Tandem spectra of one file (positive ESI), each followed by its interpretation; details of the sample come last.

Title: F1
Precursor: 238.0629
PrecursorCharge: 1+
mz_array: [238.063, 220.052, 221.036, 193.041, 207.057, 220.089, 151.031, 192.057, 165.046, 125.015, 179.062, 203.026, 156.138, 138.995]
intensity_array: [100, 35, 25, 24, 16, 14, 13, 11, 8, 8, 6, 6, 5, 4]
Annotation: The ion is C12H13ClNO2+. (p = 0.99). RT 5.0 min.
Peaks: 125.015: C7H6Cl+ (C5H7NO2 lost); 138.995: C7H4ClO+ (C5H9NO lost); 151.031: C9H8Cl+ (C3H5NO2 lost); 165.046: C10H10Cl+ (C2H3NO2 lost); 179.062: C11H12Cl+ (CHNO2 lost); 192.057: C11H11ClN+ (CH2O2 lost); 193.041: C11H10ClO+ (CH3NO lost); 203.026: C12H8ClO+ (H2O + NH3 lost); 220.052: C12H11ClNO+ (H2O lost); 221.036: C12H10ClO2+ (NH3 lost); 238.063: C12H13ClNO2+ (precursor)

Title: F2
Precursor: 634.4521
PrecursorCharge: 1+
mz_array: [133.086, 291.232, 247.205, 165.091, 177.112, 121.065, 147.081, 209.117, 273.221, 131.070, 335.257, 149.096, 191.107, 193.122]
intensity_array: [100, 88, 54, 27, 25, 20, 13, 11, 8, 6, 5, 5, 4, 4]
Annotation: [M+NH4]+ of C33H60O10: Nonoxynol-9, CCCCCCCCCc1ccc(OCCOCCOCCOCCOCCOCCOCCOCCOCCO)cc1, or an isomer much like it. (p = 0.97). RT 15.8 min.
Structure candidates for C33H60O10 [M+NH4]+, most likely first: Nonoxynol-9, CCCCCCCCCc1ccc(OCCOCCOCCOCCOCCOCCOCCOCCOCCO)cc1 46%; CCC(C)CCC(CC)c1ccc(OCCOCCOCCOCCOCCOCCOCCOCCOCCO)cc1 7%; CCC(C)CC(C)(CC)c1ccc(OCCOCCOCCOCCOCCOCCOCCOCCOCCO)cc1 6%; CCCCCCC(C)(C)c1ccc(OCCOCCOCCOCCOCCOCCOCCOCCOCCO)cc1 5%; other 36%
Peaks: 121.065: C8H9O+; 131.070: C6H11O3+; 133.086: C6H13O3+; 147.081: C10H11O+; 149.096: C10H13O+; 165.091: C10H13O2+; 177.112: C8H17O4+; 191.107: C12H15O2+; 193.122: C12H17O2+; 209.117: C12H17O3+; 247.205: C17H27O+; 273.221: C19H29O+; 291.232: C19H31O2+; 335.257: C21H35O3+

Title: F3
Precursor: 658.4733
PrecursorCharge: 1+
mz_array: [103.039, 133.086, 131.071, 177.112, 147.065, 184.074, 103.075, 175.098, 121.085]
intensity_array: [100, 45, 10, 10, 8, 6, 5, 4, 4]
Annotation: Likely formula C32H64O12 ([M+NH4]+, ion C32H68NO12+). Class: Carboxylic acids and derivatives. (p = 0.97). RT 12.1 min.
Structure candidates for C32H64O12 [M+NH4]+, most likely first: CCCCCCCCCCCCOCCOCCOCCOCCOCCOCCOCCOCCOCCOCC(=O)O 16%; CCCCCCCCOCCOCCOCCOCCOCCOCCOCCOCCOCCOCC(=O)OC(C)(C)C 13%; CCCCCCCCCCCCOC(=O)COCCOCCOCCOCCOCCOCCOCCOCCOCCO (in silico) 4%; other 67%
Peaks: 103.039: C4H7O3+; 103.075: C5H11O2+; 121.085: C5H13O3+; 131.071: C6H11O3+; 133.086: C6H13O3+; 147.065: C6H11O4+; 177.112: C8H17O4+

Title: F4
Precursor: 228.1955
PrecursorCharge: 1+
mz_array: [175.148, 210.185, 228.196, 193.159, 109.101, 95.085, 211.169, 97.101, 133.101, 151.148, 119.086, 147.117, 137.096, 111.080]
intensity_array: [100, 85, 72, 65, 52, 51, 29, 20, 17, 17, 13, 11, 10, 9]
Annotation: The ion is C13H26NO2+. Class: Fatty Acyls. (p = 1.00). RT 6.9 min.
Peaks: 95.085: C7H11+ (C6H15NO2 lost); 97.101: C7H13+ (C6H13NO2 lost); 109.101: C8H13+ (C5H13NO2 lost); 111.080: C7H11O+ (C6H15NO lost); 119.086: C9H11+ (C4H15NO2 lost); 133.101: C10H13+ (C3H13NO2 lost); 147.117: C11H15+ (C2H11NO2 lost); 151.148: C11H19+ (C2H7NO2 lost); 175.148: C13H19+ (2 H2O + NH3 lost); 193.159: C13H21O+ (H2O + NH3 lost); 210.185: C13H24NO+ (H2O lost); 211.169: C13H23O2+ (NH3 lost); 228.196: C13H26NO2+ (precursor)

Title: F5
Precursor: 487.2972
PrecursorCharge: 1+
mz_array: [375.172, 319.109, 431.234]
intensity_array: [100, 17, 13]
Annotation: Likely formula C29H43O4P ([M+H]+, ion C29H44O4P+). Class: Organic phosphoric acids and derivatives. (p = 0.92). RT 13.8 min.
Structure candidates for C29H43O4P [M+H]+, most likely first: CC(C)(C)c1cc2c(c(C(C)(C)C)c1)OP(=O)(O)Oc1c(cc(C(C)(C)C)cc1C(C)(C)C)C2 32%; CC(C)(C)c1ccc2c(C(C)(C)C)c1Cc1c(C(C)(C)C)ccc(c1C(C)(C)C)OP(=O)(O)O2 4%; COP1(=O)Oc2c(cc(C(C)(C)C)cc2C(C)(C)C)-c2cc(C(C)(C)C)cc(C(C)(C)C)c2O1 4%; CC(C)(C)c1cc2c(c(C(C)(C)C)c1)Cc1c(cc(C(C)(C)C)cc1C(C)(C)C)OP(=O)(O)O2 4%; other 56%
Peaks: 319.109: C17H20O4P+ (C12H24 lost); 375.172: C21H28O4P+ (C8H16 lost); 431.234: C25H36O4P+ (C4H8 lost)

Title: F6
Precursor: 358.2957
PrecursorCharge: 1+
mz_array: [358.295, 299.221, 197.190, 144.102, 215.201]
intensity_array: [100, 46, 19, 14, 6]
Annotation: The ion is C20H40NO4+. Class: Fatty Acyls. (p = 0.99). RT 10.9 min.
Peaks: 144.102: C7H14NO2+; 197.190: C13H25O+ (C7H15NO3 lost); 215.201: C13H27O2+ (C7H13NO2 lost); 299.221: C17H31O4+ (C3H9N lost); 358.295: C20H40NO4+ (precursor)

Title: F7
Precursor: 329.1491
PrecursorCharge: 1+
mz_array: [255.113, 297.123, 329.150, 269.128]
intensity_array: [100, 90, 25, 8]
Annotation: Likely formula C18H20N2O4 ([M+H]+, ion C18H21N2O4+). (p = 0.94). RT 6.5 min.
Structure candidates for C18H20N2O4 [M+H]+, most likely first: C=CC1=C(C)C(=O)NC1=Cc1[nH]c(C=O)c(CCC(=O)OC)c1C 4%; CCC1=C2CCc3c([nH]c(C=O)c3CCC(=O)OC)C=C2NC1=O 4%; C=CC1=C(C)C(=Cc2[nH]c(C=O)c(CCC(=O)OC)c2C)NC1=O 4%; other 88%
Peaks: 255.113: C15H15N2O2+ (C3H6O2 lost); 269.128: C16H17N2O2+ (C2H4O2 lost); 297.123: C17H17N2O3+ (CH4O lost); 329.150: C18H21N2O4+ (precursor)

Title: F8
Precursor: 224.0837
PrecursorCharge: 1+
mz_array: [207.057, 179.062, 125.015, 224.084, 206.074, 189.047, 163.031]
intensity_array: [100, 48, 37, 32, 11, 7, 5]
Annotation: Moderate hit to Norketamine, NC1(c2ccccc2Cl)CCCCC1=O; C12H14ClNO as [M+H]+. The formula is firmer than the structure. Class: Benzenoids > Benzene and substituted derivatives. RT 5.7 min.
Peaks: 125.015: C7H6Cl+ (C5H9NO lost); 163.031: C10H8Cl+ (C2H7NO lost); 179.062: C11H12Cl+ (CH3NO lost); 189.047: C12H10Cl+ (H2O + NH3 lost); 206.074: C12H13ClN+ (H2O lost); 207.057: C12H12ClO+ (NH3 lost); 224.084: C12H15ClNO+ (precursor)

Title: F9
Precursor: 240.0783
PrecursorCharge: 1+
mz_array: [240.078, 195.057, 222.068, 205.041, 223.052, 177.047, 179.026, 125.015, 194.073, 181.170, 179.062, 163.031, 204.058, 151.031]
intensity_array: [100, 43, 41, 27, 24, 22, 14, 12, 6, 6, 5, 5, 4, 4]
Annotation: Likely formula C12H14ClNO2 ([M+H]+, ion C12H15ClNO2+). Class: Benzene and substituted derivatives. (p = 0.99). RT 4.8 min.
Structure candidates for C12H14ClNO2 [M+H]+, most likely first: Hydroxynorketamine, NC1(c2ccccc2Cl)CCCC(O)C1=O 42%; 2-amino-2-(2-chlorophenyl)-5-hydroxycyclohexan-1-one, NC1(c2ccccc2Cl)CCC(O)CC1=O 5%; other 53%
Peaks: 125.015: C7H6Cl+ (C5H9NO2 lost); 151.031: C9H8Cl+ (C3H7NO2 lost); 163.031: C10H8Cl+ (C2H7NO2 lost); 177.047: C11H10Cl+ (CH5NO2 lost); 179.026: C10H8ClO+ (C2H7NO lost); 179.062: C11H12Cl+ (CH3NO2 lost); 194.073: C11H13ClN+ (CH2O2 lost); 195.057: C11H12ClO+ (CH3NO lost); 204.058: C12H11ClN+ (2 H2O lost); 205.041: C12H10ClO+ (H2O + NH3 lost); 222.068: C12H13ClNO+ (H2O lost); 223.052: C12H12ClO2+ (NH3 lost); 240.078: C12H15ClNO2+ (precursor)

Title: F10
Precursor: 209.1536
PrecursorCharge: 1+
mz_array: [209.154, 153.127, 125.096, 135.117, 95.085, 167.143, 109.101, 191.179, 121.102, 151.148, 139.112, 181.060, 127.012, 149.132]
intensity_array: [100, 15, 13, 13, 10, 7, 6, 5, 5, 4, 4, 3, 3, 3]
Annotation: The ion is C13H21O2+. (p = 0.99). RT 10.2 min.
Peaks: 95.085: C7H11+ (C6H10O2 lost); 109.101: C8H13+ (C5H8O2 lost); 121.102: C9H13+ (C4H8O2 lost); 125.096: C8H13O+ (C5H8O lost); 135.117: C10H15+ (C3H6O2 lost); 139.112: C9H15O+ (C4H6O lost); 149.132: C11H17+ (C2H4O2 lost); 151.148: C11H19+ (C2H2O2 lost); 153.127: C10H17O+ (C3H4O lost); 167.143: C11H19O+ (C2H2O lost); 209.154: C13H21O2+ (precursor)

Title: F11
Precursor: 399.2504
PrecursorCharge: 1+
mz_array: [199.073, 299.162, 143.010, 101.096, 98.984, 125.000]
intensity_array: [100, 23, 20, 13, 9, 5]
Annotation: Neutral formula C18H39O7P ([M+H]+); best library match Tri(butoxyethyl)phosphate, SMILES C(COP(=O)(OCCOCCCC)OCCOCCCC)OCCCC. RT 14.6 min.
Peaks: 98.984: H4O4P+; 101.096: C6H13O+; 125.000: C2H6O4P+; 143.010: C2H8O5P+; 199.073: C6H16O5P+; 299.162: C12H28O6P+ (C6H12O lost)

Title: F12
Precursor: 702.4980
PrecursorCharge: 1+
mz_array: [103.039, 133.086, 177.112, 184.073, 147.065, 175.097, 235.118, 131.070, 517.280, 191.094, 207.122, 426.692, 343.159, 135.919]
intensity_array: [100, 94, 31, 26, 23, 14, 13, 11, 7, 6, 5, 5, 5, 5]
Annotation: Likely formula C34H68O13 ([M+NH4]+, ion C34H72NO13+). (p = 0.97). RT 11.4 min.
Structure candidates for C34H68O13 [M+NH4]+, most likely first: CCCCCCCCOCCOCCOCCOCCOCCOCCOCCOCCOCCOCCOCC(=O)OC(C)(C)C 19%; CCCCCCCCCCCCOCCOCCOCCOCCOCCOCCOCCOCCOCCOCCOCC(=O)O 10%; CCCCCCCCCCCCOC(=O)COCCOCCOCCOCCOCCOCCOCCOCCOCCOCCO (in silico) 3%; other 68%
Peaks: 103.039: C4H7O3+; 131.070: C6H11O3+; 133.086: C6H13O3+; 147.065: C6H11O4+; 175.097: C8H15O4+; 177.112: C8H17O4+; 184.073: C9H12O4+•; 207.122: C9H19O5+; 235.118: C10H19O6+; 343.159: C13H27O10+

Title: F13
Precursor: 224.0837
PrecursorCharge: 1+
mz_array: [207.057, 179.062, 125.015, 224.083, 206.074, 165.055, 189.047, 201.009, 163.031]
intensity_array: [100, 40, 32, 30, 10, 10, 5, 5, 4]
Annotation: [M+H]+ of C12H14ClNO: Norketamine, NC1(c2ccccc2Cl)CCCCC1=O, or an isomer much like it. Class: Benzene and substituted derivatives. (p = 0.97). RT 8.0 min.
Structure candidates for C12H14ClNO [M+H]+, most likely first: Norketamine, NC1(c2ccccc2Cl)CCCCC1=O 49%; other 51%
Peaks: 125.015: C7H6Cl+ (C5H9NO lost); 163.031: C10H8Cl+ (C2H7NO lost); 179.062: C11H12Cl+ (CH3NO lost); 189.047: C12H10Cl+ (H2O + NH3 lost); 206.074: C12H13ClN+ (H2O lost); 207.057: C12H12ClO+ (NH3 lost); 224.083: C12H15ClNO+ (precursor)

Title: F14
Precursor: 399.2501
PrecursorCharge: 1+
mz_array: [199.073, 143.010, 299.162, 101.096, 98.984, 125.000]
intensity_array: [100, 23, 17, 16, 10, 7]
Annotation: Tentative: Tri(butoxyethyl)phosphate (C18H39O7P, [M+H]+), CCCCOCCOP(=O)(OCCOCCCC)OCCOCCCC, or a close isomer. RT 13.5 min.
Peaks: 125.000: C2H6O4P+; 143.010: C2H8O5P+; 199.073: C6H16O5P+; 299.162: C12H28O6P+ (C6H12O lost)

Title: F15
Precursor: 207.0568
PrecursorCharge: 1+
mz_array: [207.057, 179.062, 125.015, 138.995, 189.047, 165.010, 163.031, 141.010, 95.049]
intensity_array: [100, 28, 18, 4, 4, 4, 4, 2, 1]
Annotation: The ion is C12H12ClO+. (p = 0.99). RT 7.0 min.
Structure candidates, most likely first: 2-(2-chlorophenyl)-2-hydroxycyclohexan-1-one, O=C1CCCCC1(O)c1ccccc1Cl as [M+H-H2O]+ 22%; 2-(4-chlorophenyl)cyclohex-2-en-1-one, O=C1CCCC=C1c1ccc(Cl)cc1 as [M+H]+ 4%; 2-[(2-chlorophenyl)methylidene]cyclopentan-1-one, O=C1CCCC1=Cc1ccccc1Cl as [M+H]+ 4%; other 70%
Peaks: 95.049: C6H7O+ (C6H5Cl lost); 125.015: C7H6Cl+ (C5H6O lost); 138.995: C7H4ClO+ (C5H8 lost); 141.010: C7H6ClO+ (C5H6 lost); 163.031: C10H8Cl+ (C2H4O lost); 165.010: C9H6ClO+ (C3H6 lost); 179.062: C11H12Cl+ (CO lost); 189.047: C12H10Cl+ (H2O lost); 207.057: C12H12ClO+ (precursor)

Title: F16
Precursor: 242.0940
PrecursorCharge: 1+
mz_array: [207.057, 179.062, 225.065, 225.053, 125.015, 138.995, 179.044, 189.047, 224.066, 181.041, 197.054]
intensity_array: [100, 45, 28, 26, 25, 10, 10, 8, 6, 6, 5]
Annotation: Likely formula C12H13ClO2 ([M+NH4]+, ion C12H17ClNO2+). (p = 0.97). RT 4.4 min.
Structure candidates for C12H13ClO2 [M+NH4]+, most likely first: 2-(2-chlorophenyl)-2-hydroxycyclohexan-1-one, O=C1CCCCC1(O)c1ccccc1Cl 17%; other 83%
Peaks: 125.015: C7H6Cl+ (C5H11NO2 lost); 138.995: C7H4ClO+ (C5H13NO lost); 179.062: C11H12Cl+ (CH5NO2 lost); 181.041: C10H10ClO+ (C2H7NO lost); 189.047: C12H10Cl+ (2 H2O + NH3 lost); 207.057: C12H12ClO+ (H2O + NH3 lost)

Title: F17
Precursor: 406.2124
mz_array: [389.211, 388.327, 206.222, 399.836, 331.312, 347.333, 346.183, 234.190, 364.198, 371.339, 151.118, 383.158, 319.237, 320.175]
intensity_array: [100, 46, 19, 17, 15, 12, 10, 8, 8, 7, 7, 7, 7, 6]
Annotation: Unknown. RT 6.9 min.

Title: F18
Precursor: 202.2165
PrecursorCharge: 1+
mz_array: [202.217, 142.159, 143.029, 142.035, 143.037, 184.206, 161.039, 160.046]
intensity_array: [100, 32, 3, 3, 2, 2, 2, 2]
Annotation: The ion is C12H28NO+. (p = 0.96). RT 7.8 min.
Peaks: 142.159: C9H20N+ (C3H8O lost); 184.206: C12H26N+ (H2O lost); 202.217: C12H28NO+ (precursor)

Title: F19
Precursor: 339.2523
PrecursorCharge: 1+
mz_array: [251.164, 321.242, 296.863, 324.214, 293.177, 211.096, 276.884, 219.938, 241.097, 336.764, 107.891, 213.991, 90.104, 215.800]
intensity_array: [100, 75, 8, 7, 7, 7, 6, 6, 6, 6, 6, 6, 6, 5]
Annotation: The ion is C20H35O4+. (p = 0.96). RT 6.4 min.
Structure candidates for C20H34O4 [M+H]+, most likely first: 3-(1-hydroxydodecylidene)-6-propyloxane-2,4-dione, CCCCCCCCCCCC(O)=C1C(=O)CC(CCC)OC1=O 7%; CCCCCCCCC(C)(O)CCc1oc(OC)c(C)c(=O)c1C 5%; 3-(1-hydroxybutylidene)-6-undecyloxane-2,4-dione, CCCCCCCCCCCC1CC(=O)C(=C(O)CCC)C(=O)O1 4%; other 84%
Peaks: 211.096: C11H15O4+ (C9H20 lost); 251.164: C15H23O3+ (C5H12O lost); 321.242: C20H33O3+ (H2O lost)

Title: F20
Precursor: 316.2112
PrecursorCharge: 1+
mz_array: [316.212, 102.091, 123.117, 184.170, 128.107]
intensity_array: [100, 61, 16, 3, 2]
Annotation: Likely formula C16H29NO5 ([M+H]+, ion C16H30NO5+). Class: Fatty Acyls. (p = 0.90). RT 4.5 min.
Structure candidates for C16H29NO5 [M+H]+, most likely first: COC(=O)CCC(=O)OCCN1C(C)(C)CC(O)CC1(C)C 11%; CC1(C)CC(OC(=O)CCCC(=O)O)CC(C)(C)N1CCO (in silico) 3%; COC(=O)CCC(=O)OC1CC(C)(C)N(CCO)C(C)(C)C1 (in silico) 3%; other 83%
Peaks: 102.091: C5H12NO+; 123.117: C9H15+ (C7H15NO5 lost); 128.107: C7H14NO+ (C9H16O4 lost); 184.170: C11H22NO+ (C5H8O4 lost); 316.212: C16H30NO5+ (precursor)

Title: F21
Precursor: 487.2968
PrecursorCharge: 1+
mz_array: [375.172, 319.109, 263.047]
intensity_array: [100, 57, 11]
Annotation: Likely formula C29H43O4P ([M+H]+, ion C29H44O4P+). Class: Organic phosphoric acids and derivatives. (p = 0.94). RT 12.8 min.
Structure candidates for C29H43O4P [M+H]+, most likely first: CC(C)(C)c1cc2c(c(C(C)(C)C)c1)OP(=O)(O)Oc1c(cc(C(C)(C)C)cc1C(C)(C)C)C2 33%; CC(C)(C)c1ccc2c(C(C)(C)C)c1Cc1c(C(C)(C)C)ccc(c1C(C)(C)C)OP(=O)(O)O2 4%; COP1(=O)Oc2c(cc(C(C)(C)C)cc2C(C)(C)C)-c2cc(C(C)(C)C)cc(C(C)(C)C)c2O1 4%; CC(C)(C)c1cc2c(c(C(C)(C)C)c1)Cc1c(cc(C(C)(C)C)cc1C(C)(C)C)OP(=O)(O)O2 4%; other 55%
Peaks: 263.047: C13H12O4P+; 319.109: C17H20O4P+ (C12H24 lost); 375.172: C21H28O4P+ (C8H16 lost)

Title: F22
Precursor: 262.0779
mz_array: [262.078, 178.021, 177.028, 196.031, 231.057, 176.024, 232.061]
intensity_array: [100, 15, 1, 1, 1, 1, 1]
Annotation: Unknown. RT 6.6 min.

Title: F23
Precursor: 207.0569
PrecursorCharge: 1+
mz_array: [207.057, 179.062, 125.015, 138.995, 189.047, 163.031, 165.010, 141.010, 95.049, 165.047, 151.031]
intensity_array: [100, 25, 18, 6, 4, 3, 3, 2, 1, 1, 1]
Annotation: The ion is C12H12ClO+. (p = 0.99). RT 5.7 min.
Structure candidates, most likely first: 2-(2-chlorophenyl)-2-hydroxycyclohexan-1-one, O=C1CCCCC1(O)c1ccccc1Cl as [M+H-H2O]+ 22%; 2-(4-chlorophenyl)cyclohex-2-en-1-one, O=C1CCCC=C1c1ccc(Cl)cc1 as [M+H]+ 4%; 2-[(2-chlorophenyl)methylidene]cyclopentan-1-one, O=C1CCCC1=Cc1ccccc1Cl as [M+H]+ 4%; other 70%
Peaks: 95.049: C6H7O+ (C6H5Cl lost); 125.015: C7H6Cl+ (C5H6O lost); 138.995: C7H4ClO+ (C5H8 lost); 141.010: C7H6ClO+ (C5H6 lost); 151.031: C9H8Cl+ (C3H4O lost); 163.031: C10H8Cl+ (C2H4O lost); 165.010: C9H6ClO+ (C3H6 lost); 165.047: C10H10Cl+ (C2H2O lost); 179.062: C11H12Cl+ (CO lost); 189.047: C12H10Cl+ (H2O lost); 207.057: C12H12ClO+ (precursor)

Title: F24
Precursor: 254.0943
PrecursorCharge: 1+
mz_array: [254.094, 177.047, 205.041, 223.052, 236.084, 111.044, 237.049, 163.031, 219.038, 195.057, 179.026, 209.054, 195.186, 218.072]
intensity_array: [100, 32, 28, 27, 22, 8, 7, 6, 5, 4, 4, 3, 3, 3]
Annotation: Likely formula C13H16ClNO2 ([M+H]+, ion C13H17ClNO2+). Class: Benzene and substituted derivatives. (p = 0.97). RT 5.2 min.
Structure candidates for C13H16ClNO2 [M+H]+, most likely first: Cyclohexanone, 2-(2-chlorophenyl)-6-hydroxy-2-(methylamino), CNC1(c2ccccc2Cl)CCCC(O)C1=O 24%; 4-Hydroxyketamine, CNC1(c2ccccc2Cl)CC(O)CCC1=O 17%; CNC1(c2ccccc2Cl)CCC(O)CC1=O 13%; other 46%
Peaks: 111.044: C6H7O2+ (C7H10ClN lost); 163.031: C10H8Cl+ (C3H9NO2 lost); 177.047: C11H10Cl+ (C2H7NO2 lost); 179.026: C10H8ClO+ (C3H9NO lost); 195.057: C11H12ClO+ (C2H5NO lost); 205.041: C12H10ClO+ (CH7NO lost); 218.072: C13H13ClN+ (2 H2O lost); 223.052: C12H12ClO2+ (CH5N lost); 236.084: C13H15ClNO+ (H2O lost); 254.094: C13H17ClNO2+ (precursor)

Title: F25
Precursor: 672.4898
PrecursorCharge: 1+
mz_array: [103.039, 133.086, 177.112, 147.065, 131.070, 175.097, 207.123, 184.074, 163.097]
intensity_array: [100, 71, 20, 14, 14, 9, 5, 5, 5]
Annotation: Likely formula C33H66O12 ([M+NH4]+, ion C33H70NO12+). Class: Carboxylic acids and derivatives. (p = 0.99). RT 14.1 min.
Structure candidates for C33H66O12 [M+NH4]+, most likely first: CCCCCCCCCCCCCOCCOCCOCCOCCOCCOCCOCCOCCOCCOCC(=O)O 18%; CCCCCCCCCCCCCOC(=O)COCCOCCOCCOCCOCCOCCOCCOCCOCCO (in silico) 4%; other 78%
Peaks: 103.039: C4H7O3+; 131.070: C6H11O3+; 133.086: C6H13O3+; 147.065: C6H11O4+; 163.097: C7H15O4+; 175.097: C8H15O4+; 177.112: C8H17O4+; 207.123: C9H19O5+

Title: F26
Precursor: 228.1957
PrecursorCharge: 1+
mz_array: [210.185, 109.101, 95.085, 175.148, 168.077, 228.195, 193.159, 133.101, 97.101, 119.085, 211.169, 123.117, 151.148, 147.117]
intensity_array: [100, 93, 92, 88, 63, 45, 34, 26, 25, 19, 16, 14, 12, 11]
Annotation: The ion is C13H26NO2+. Class: Fatty Acyls. (p = 1.00). RT 5.5 min.
Peaks: 95.085: C7H11+ (C6H15NO2 lost); 97.101: C7H13+ (C6H13NO2 lost); 109.101: C8H13+ (C5H13NO2 lost); 119.085: C9H11+ (C4H15NO2 lost); 123.117: C9H15+ (C4H11NO2 lost); 133.101: C10H13+ (C3H13NO2 lost); 147.117: C11H15+ (C2H11NO2 lost); 151.148: C11H19+ (C2H7NO2 lost); 175.148: C13H19+ (2 H2O + NH3 lost); 193.159: C13H21O+ (H2O + NH3 lost); 210.185: C13H24NO+ (H2O lost); 211.169: C13H23O2+ (NH3 lost); 228.195: C13H26NO2+ (precursor)

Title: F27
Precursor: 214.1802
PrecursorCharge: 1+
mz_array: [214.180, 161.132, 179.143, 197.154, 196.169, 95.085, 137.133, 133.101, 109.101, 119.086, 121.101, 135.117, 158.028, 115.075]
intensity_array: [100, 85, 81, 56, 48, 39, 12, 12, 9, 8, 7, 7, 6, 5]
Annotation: The ion is C12H24NO2+. (p = 0.96). RT 5.2 min.
Peaks: 95.085: C7H11+ (C5H13NO2 lost); 109.101: C8H13+ (C4H11NO2 lost); 115.075: C6H11O2+ (C6H13N lost); 119.086: C9H11+ (C3H13NO2 lost); 121.101: C9H13+ (C3H11NO2 lost); 133.101: C10H13+ (C2H11NO2 lost); 135.117: C10H15+ (C2H9NO2 lost); 137.133: C10H17+ (C2H7NO2 lost); 161.132: C12H17+ (2 H2O + NH3 lost); 179.143: C12H19O+ (H2O + NH3 lost); 196.169: C12H22NO+ (H2O lost); 197.154: C12H21O2+ (NH3 lost); 214.180: C12H24NO2+ (precursor)

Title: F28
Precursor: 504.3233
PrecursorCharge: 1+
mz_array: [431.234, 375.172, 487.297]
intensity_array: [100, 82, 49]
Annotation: Ion formula probably C29H47NO4P+. (p = 0.59). RT 12.9 min.
Peaks: 375.172: C21H28O4P+ (C8H19N lost); 431.234: C25H36O4P+ (C4H11N lost); 487.297: C29H44O4P+ (NH3 lost)

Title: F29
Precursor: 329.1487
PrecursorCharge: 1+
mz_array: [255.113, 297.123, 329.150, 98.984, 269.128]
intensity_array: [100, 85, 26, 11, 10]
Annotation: Likely formula C18H20N2O4 ([M+H]+, ion C18H21N2O4+). (p = 0.94). RT 5.5 min.
Structure candidates for C18H20N2O4 [M+H]+, most likely first: C=CC1=C(C)C(=O)NC1=Cc1[nH]c(C=O)c(CCC(=O)OC)c1C 4%; CCC1=C2CCc3c([nH]c(C=O)c3CCC(=O)OC)C=C2NC1=O 4%; C=CC1=C(C)C(=Cc2[nH]c(C=O)c(CCC(=O)OC)c2C)NC1=O 4%; other 88%
Peaks: 255.113: C15H15N2O2+ (C3H6O2 lost); 269.128: C16H17N2O2+ (C2H4O2 lost); 297.123: C17H17N2O3+ (CH4O lost); 329.150: C18H21N2O4+ (precursor)

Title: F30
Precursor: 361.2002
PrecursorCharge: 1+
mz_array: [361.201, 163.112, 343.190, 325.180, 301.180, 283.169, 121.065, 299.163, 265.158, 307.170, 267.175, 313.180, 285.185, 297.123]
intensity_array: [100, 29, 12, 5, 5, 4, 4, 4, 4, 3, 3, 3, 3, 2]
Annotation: Level 2: Cortisone | C21H28O5 | [M+H]+ | C(O)C(=O)C1(O)CCC2C3CCC4=CC(=O)CCC4(C)C3C(=O)CC21C. Class: Lipids and lipid-like molecules > Steroids and steroid derivatives. RT 4.6 min.
Peaks: 121.065: C8H9O+; 163.112: C11H15O+ (C10H14O4 lost); 265.158: C19H21O+ (C2H8O4 lost); 267.175: C19H23O+ (C2H6O4 lost); 283.169: C19H23O2+ (C2H6O3 lost); 285.185: C19H25O2+ (C2H4O3 lost); 299.163: C19H23O3+ (C2H6O2 lost); 301.180: C19H25O3+ (C2H4O2 lost); 307.170: C21H23O2+ (3 H2O lost); 313.180: C20H25O3+ (CH4O2 lost); 325.180: C21H25O3+ (2 H2O lost); 343.190: C21H27O4+ (H2O lost); 361.201: C21H29O5+ (precursor)

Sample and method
Species: Papio anubis
Instrument: LTQ Orbitrap Velos (Thermo Scientific)
Material: fetal cardiac tissue
Data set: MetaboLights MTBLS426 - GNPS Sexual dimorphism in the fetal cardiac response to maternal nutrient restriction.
Tags: Papio anubis
MassIVE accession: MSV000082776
